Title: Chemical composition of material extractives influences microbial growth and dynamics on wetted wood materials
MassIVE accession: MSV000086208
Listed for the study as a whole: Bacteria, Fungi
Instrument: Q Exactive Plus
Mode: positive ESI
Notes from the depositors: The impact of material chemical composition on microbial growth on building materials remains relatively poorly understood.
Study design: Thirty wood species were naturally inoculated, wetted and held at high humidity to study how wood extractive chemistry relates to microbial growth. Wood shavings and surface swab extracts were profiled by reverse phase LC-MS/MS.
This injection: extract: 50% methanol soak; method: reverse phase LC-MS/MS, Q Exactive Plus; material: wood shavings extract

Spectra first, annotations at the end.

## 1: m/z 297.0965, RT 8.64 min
strong (>30%): 233.0806 [C13H13O4+ loss of CH2O2 + H2O] 181.0493 [C9H9O4+ loss of C5H8O3] 167.0704 [C9H11O3+ loss of C5H6O4]
medium (5-30%): 249.0761 [C13H13O5+ loss of CH4O2] 229.0506 205.0862 [C12H13O3+ loss of C2H4O4] 201.0548 [C12H9O3+ loss of C2H8O4] 173.0598 [C11H9O2+ loss of C3H8O5] 153.0183 [C7H5O4+ loss of C7H12O3] 149.0234 [C8H5O3+ loss of C6H12O4] 145.0648 [C10H9O+ loss of C4H8O6] 107.0492 [C7H7O+ loss of C7H10O6]
weak (<5%): 265.1225 251.0938 234.0522 233.1028 223.0607 221.0808 [C12H13O4+ loss of C2H4O3] 192.0782 189.0919 165.0552 [C9H9O3+ loss of C5H8O4] 153.0545 [C8H9O3+ loss of C6H8O4]
## 2: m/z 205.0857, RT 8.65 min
strong (>30%): 149.0231 [C8H5O3+ loss of C4H8]
medium (5-30%): 205.0854 [C12H13O3+ (precursor)] 187.0753 [C12H11O2+ loss of H2O] 175.0750 [C11H11O2+ loss of CH2O] 173.0599 [C11H9O2+ loss of CH4O] 145.0646 [C10H9O+ loss of C2H4O2] 117.0696 [C9H9+ loss of C3H4O3] 57.0700 [C4H9+ loss of C8H4O3]
weak (<5%): 161.0593 150.0266 135.0442 121.0649 [C8H9O+ loss of C4H4O2] 109.1015 96.9609 95.0856 87.0440 [C4H7O2+ loss of C8H6O] 81.0697
## 3: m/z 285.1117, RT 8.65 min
strong (>30%): 285.1128 [C17H17O4+ (precursor)] 253.0856 [C16H13O3+ loss of CH4O] 161.0598 [C10H9O2+ loss of C7H8O2]
medium (5-30%): 225.0910 [C15H13O2+ loss of C2H4O2] 208.8203 195.0658 [C10H11O4+ loss of C7H6] 181.0498 [C9H9O4+ loss of C8H8] 162.0673 161.0966 [C11H13O+ loss of C6H4O3] 160.9765 137.0592 [C8H9O2+ loss of C9H8O2] 132.0888 116.9634 98.9841 86.0513 83.0489 [C5H7O+] 62.9995 52.9992
## 4: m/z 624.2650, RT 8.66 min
strong (>30%): 197.0805 [C10H13O4+] 165.0544 [C9H9O3+] 137.0595 [C8H9O2+]
medium (5-30%): 331.1167 [C18H19O6+] 167.0700 [C9H11O3+] 163.0383 [C9H7O3+] 133.0283 [C8H5O2+] 109.0646 [C7H9O+]
weak (<5%): 209.0796 198.0841 177.0544 161.0592 149.0595 138.0628 91.0539
## 5: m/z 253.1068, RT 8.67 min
strong (>30%): 187.0751 [C12H11O2+ loss of CH6O3] 175.0753 [C11H11O2+ loss of C2H6O3]
medium (5-30%): 235.0956 [C13H15O4+ loss of H2O] 221.0807 [C12H13O4+ loss of CH4O] 207.0670 205.0856 [C12H13O3+ loss of CH4O2] 203.0705 [C12H11O3+ loss of CH6O2] 193.0501 [C10H9O4+ loss of C3H8O] 179.0697 [C10H11O3+ loss of C3H6O2] 173.0601 [C11H9O2+ loss of C2H8O3] 145.0646 [C10H9O+ loss of C3H8O4] 117.0699 [C9H9+ loss of C4H8O5]
weak (<5%): 235.0587 222.2089 207.1024 161.0600 [C10H9O2+ loss of C3H8O3] 154.0178 151.0388 [C8H7O3+ loss of C5H10O2] 147.0812 120.0574 101.0595 [C5H9O2+ loss of C8H8O3] 81.0695 [C6H9+ loss of C7H8O5]
## 6: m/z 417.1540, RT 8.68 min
strong (>30%): 417.1543 [C22H25O8+ (precursor)] 316.1294 [C18H20O5+•] 233.0801 [C13H13O4+ loss of C9H12O4] 167.0702 [C9H11O3+]
medium (5-30%): 367.1171 [C21H19O6+ loss of CH6O2] 339.1233 [C20H19O5+ loss of C2H6O3] 317.1349 307.0965 [C19H15O4+ loss of C3H10O4] 245.0807 [C14H13O4+ loss of C8H12O4] 219.1013 [C13H15O3+ loss of C9H10O5] 219.0652 [C12H11O4+ loss of C10H14O4] 218.0583 217.0853 [C13H13O3+] 207.1004 [C12H15O3+] 205.0863 [C12H13O3+] 201.0548 [C12H9O3+] 191.0700 [C11H11O3+] 181.0491 [C9H9O4+] 175.0748 [C11H11O2+] 173.0599 [C11H9O2+] 145.0645 [C10H9O+] 107.0491 [C7H7O+]
## 7: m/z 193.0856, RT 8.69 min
strong (>30%): 161.0594 [C10H9O2+ loss of CH4O] 133.0645 [C9H9O+ loss of C2H4O2] 105.0697 [C8H9+ loss of C3H4O3]
medium (5-30%): 193.0857 [C11H13O3+ (precursor)] 162.0625 115.0540 [C9H7+ loss of C2H6O3]
weak (<5%): 153.0542 143.0601 134.0678 125.0597
## 8: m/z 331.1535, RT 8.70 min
strong (>30%): 255.1014 [C16H15O3+ loss of C3H8O2] 227.1064 [C15H15O2+ loss of C4H8O3] 189.0910 [C12H13O2+ loss of C7H10O3] 151.0753 [C9H11O2+ loss of C10H12O3] 137.0596 [C8H9O2+ loss of C11H14O3]
medium (5-30%): 287.1275 [C17H19O4+ loss of C2H4O] 285.1114 [C17H17O4+ loss of C2H6O] 253.1224 [C17H17O2+ loss of C2H6O3] 253.0862 [C16H13O3+ loss of C3H10O2] 241.0852 [C15H13O3+ loss of C4H10O2] 225.0911 [C15H13O2+ loss of C4H10O3] 223.0750 221.0954 [C16H13O+ loss of C3H10O4] 221.0602 211.0755 [C14H11O2+ loss of C5H12O3] 195.0804 [C14H11O+ loss of C5H12O4] 163.0753 [C10H11O2+ loss of C9H12O3] 161.0594 [C10H9O2+ loss of C9H14O3] 157.0647 [C11H9O+ loss of C8H14O4] 149.0596 [C9H9O2+ loss of C10H14O3] 119.0491 [C8H7O+] 91.0541 [C7H7+]
## 9: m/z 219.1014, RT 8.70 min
strong (>30%): 219.1013 [C13H15O3+ (precursor)] 201.0908 [C13H13O2+ loss of H2O] 189.0908 [C12H13O2+ loss of CH2O]
medium (5-30%): 191.1065 [C12H15O2+ loss of CO] 190.0942 187.0749 [C12H11O2+ loss of CH4O] 186.0671 175.0753 [C11H11O2+ loss of C2H4O] 174.0675 [C11H10O2+•] 169.0648 [C12H9O+ loss of CH6O2] 159.0804 [C11H11O+ loss of C2H4O2] 157.0648 [C11H9O+ loss of C2H6O2] 141.0698 [C11H9+ loss of C2H6O3] 131.0853 [C10H11+ loss of C3H4O3] 129.0696 [C10H9+ loss of C3H6O3] 89.0597
weak (<5%): 202.0939 158.0721
## 10: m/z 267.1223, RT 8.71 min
strong (>30%): 249.1116 [C14H17O4+ loss of H2O]
medium (5-30%): 250.1150 231.1013 [C14H15O3+ loss of 2 H2O] 221.1167 [C13H17O3+ loss of CH2O2] 219.1012 [C13H15O3+ loss of CH4O2] 204.0779 189.0907 [C12H13O2+ loss of C2H6O3] 187.0751 [C12H11O2+ loss of C2H8O3] 161.0958 [C11H13O+ loss of C3H6O4] 159.0802 [C11H11O+ loss of C3H8O4] 131.0853 [C10H11+ loss of C4H8O5]
weak (<5%): 216.0780 199.0751 171.0801 [C12H11O+ loss of C2H8O4] 157.0648 [C11H9O+ loss of C3H10O4] 145.0646 143.0857 129.0697 [C10H9+ loss of C4H10O5]
## 11: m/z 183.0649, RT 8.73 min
strong (>30%): 155.0701 [C8H11O3+ loss of CO] 123.0439 [C7H7O2+ loss of C2H4O2] 95.0491 [C6H7O+ loss of C3H4O3]
medium (5-30%): 183.0653 [C9H11O4+ (precursor)] 140.0467 [C7H8O3+•] 113.9637 96.0524 77.0385 [C6H5+ phenyl]
weak (<5%): 156.0737 124.0475 97.9687
## 12: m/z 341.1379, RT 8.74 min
strong (>30%): 187.0750 [C12H11O2+ loss of C8H10O3] 137.0595 [C8H9O2+]
medium (5-30%): 323.1274 [C20H19O4+ loss of H2O] 311.1274 [C19H19O4+ loss of CH2O] 296.1033 292.1074 291.1006 [C19H15O3+ loss of CH6O2] 279.1012 [C18H15O3+ loss of C2H6O2] 263.1065 [C18H15O2+ loss of C2H6O3] 259.0751 [C18H11O2+ loss of C2H10O3] 251.1057 [C17H15O2+ loss of C3H6O3] 247.0756 [C17H11O2+ loss of C3H10O3] 231.0797 [C17H11O+ loss of C3H10O4] 217.0855 [C13H13O3+ loss of C7H8O2] 189.0908 [C12H13O2+ loss of C8H8O3] 175.0750 [C11H11O2+ loss of C9H10O3] 161.0594 [C10H9O2+ loss of C10H12O3] 133.0647 [C9H9O+]
weak (<5%): 341.1368 [C20H21O5+ (precursor)] 280.1062 157.0648 [C11H9O+ loss of C9H12O4] 138.0629

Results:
1 (297.0965): Ion C14H17O7+, likely [M+H]+ of C14H16O7; structure open.
2 (205.0857): Composition C12H13O3+; not identified further. (p = 1.00)
3 (285.1117): Composition C17H17O4+; not identified further.
4 (624.2650): Ion C30H42NO13+, likely [M+NH4]+ of C30H38O13; structure open. Class: Dibenzylbutane lignans.
5 (253.1068): Ion C13H17O5+, likely [M+H]+ of C13H16O5; structure open. (p = 0.74)
6 (417.1540): Ion C22H25O8+, likely [M+H]+ of C22H24O8; structure open. (p = 0.70)
7 (193.0856): Composition C11H13O3+; not identified further. Class: Phenols.
8 (331.1535): Ion C19H23O5+, likely [M+H]+ of C19H22O5; structure open. (p = 0.94)
9 (219.1014): Composition C13H15O3+; not identified further. (p = 1.00)
10 (267.1223): Ion C14H19O5+, likely [M+H]+ of C14H18O5; structure open.
11 (183.0649): C9H10O4, seen as [M+H]+. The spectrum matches Syringaldehyde, COc1cc(C=O)cc(OC)c1O (MSI level 2).
12 (341.1379): Composition C20H21O5+; not identified further.
